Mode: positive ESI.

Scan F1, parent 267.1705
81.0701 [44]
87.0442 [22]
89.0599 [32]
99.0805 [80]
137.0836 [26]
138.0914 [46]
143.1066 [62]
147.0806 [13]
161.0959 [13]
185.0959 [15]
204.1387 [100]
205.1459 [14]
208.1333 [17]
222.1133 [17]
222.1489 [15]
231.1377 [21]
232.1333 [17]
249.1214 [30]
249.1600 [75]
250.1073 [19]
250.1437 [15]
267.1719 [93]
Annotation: Composition C14H23N2O3+; not identified further. Eluted at 230 s.
Assigned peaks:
  81.0701 C6H9+
  87.0442 C4H7O2+
  99.0805 C6H11O+
  137.0836 C8H11NO+•
  138.0914 C8H12NO+
  143.1066 C8H15O2+
  147.0806 C10H11O+
  161.0959 C11H13O+
  185.0959 C13H13O+
  204.1387 C13H18NO+
  205.1459 C13H19NO+•
  208.1333 C12H18NO2+
  222.1133 C12H16NO3+
  222.1489 C13H20NO2+
  232.1333 C14H18NO2+
  249.1600 C14H21N2O2+
  250.1437 C14H20NO3+
  267.1719 precursor

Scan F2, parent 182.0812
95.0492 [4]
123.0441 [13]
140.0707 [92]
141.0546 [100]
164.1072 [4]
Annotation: Composition C9H12NO3+; not identified further. Eluted at 232 s.
Assigned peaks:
  95.0492 C6H7O+
  123.0441 C7H7O2+
  140.0707 C7H10NO2+
  141.0546 C7H9O3+

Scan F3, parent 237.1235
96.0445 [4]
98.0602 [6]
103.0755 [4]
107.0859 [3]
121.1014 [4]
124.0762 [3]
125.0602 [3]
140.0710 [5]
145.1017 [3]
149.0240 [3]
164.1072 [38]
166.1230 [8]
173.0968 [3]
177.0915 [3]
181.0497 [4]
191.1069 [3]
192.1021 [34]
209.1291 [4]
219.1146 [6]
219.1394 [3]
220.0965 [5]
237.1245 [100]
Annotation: Composition C12H17N2O3+; not identified further. Eluted at 232 s.
Assigned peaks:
  96.0445 C5H6NO+
  98.0602 C5H8NO+
  103.0755 C5H11O2+
  107.0859 C8H11+
  121.1014 C9H13+
  124.0762 C7H10NO+
  125.0602 C7H9O2+
  140.0710 C7H10NO2+
  145.1017 C11H13+
  149.0240 C8H5O3+
  164.1072 C10H14NO+
  166.1230 C10H16NO+
  177.0915 C11H13O2+
  192.1021 C11H14NO2+
  209.1291 C11H17N2O2+
  220.0965 C12H14NO3+
  237.1245 precursor

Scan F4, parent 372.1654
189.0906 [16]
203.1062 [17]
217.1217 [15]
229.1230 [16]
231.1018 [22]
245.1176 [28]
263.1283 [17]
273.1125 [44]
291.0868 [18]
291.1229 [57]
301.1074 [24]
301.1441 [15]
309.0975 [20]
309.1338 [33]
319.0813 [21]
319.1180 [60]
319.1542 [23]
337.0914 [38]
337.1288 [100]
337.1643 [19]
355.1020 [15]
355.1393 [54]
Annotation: Composition C17H26NO8+; not identified further. Eluted at 234 s.
Assigned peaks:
  189.0906 C12H13O2+
  203.1062 C13H15O2+
  217.1217 C14H17O2+
  229.1230 C15H17O2+
  231.1018 C14H15O3+
  245.1176 C15H17O3+
  263.1283 C15H19O4+
  273.1125 C16H17O4+
  291.0868 C15H15O6+
  291.1229 C16H19O5+
  301.1074 C17H17O5+
  309.0975 C15H17O7+
  309.1338 C16H21O6+
  319.1180 C17H19O6+
  337.1288 C17H21O7+
  355.1393 C17H23O8+

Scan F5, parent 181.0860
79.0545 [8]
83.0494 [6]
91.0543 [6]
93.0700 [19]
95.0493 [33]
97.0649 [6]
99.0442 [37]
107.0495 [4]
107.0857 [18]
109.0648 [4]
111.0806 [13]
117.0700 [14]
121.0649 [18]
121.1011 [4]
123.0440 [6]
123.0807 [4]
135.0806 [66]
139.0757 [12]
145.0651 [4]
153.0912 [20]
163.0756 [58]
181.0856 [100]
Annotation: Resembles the [M+H-H2O]+ spectrum of 3,4-dihydroxyphenylglycol (OCC(O)c1ccc(O)c(O)c1, m/z 153.0546); the precursor differs by +C2H4. Ion formula C10H13O3+. The scaffold is a hypothesis. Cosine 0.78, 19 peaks. Eluted at 234 s.
Assigned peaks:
  79.0545 C6H7+
  83.0494 C5H7O+
  93.0700 C7H9+
  95.0493 C6H7O+
  97.0649 C6H9O+
  107.0495 C7H7O+
  107.0857 C8H11+
  111.0806 C7H11O+
  121.0649 C8H9O+
  123.0440 C7H7O2+
  123.0807 C8H11O+
  135.0806 C9H11O+
  139.0757 C8H11O2+
  153.0912 C9H13O2+
  163.0756 C10H11O2+
  181.0856 precursor

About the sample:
Source given for the study: environmental samples
Mass spectrometer: Q Exactive
Setting: coral reef
Material: reef water dissolved organic matter
Project: Moorea2021 Diel PearlJam Recharge
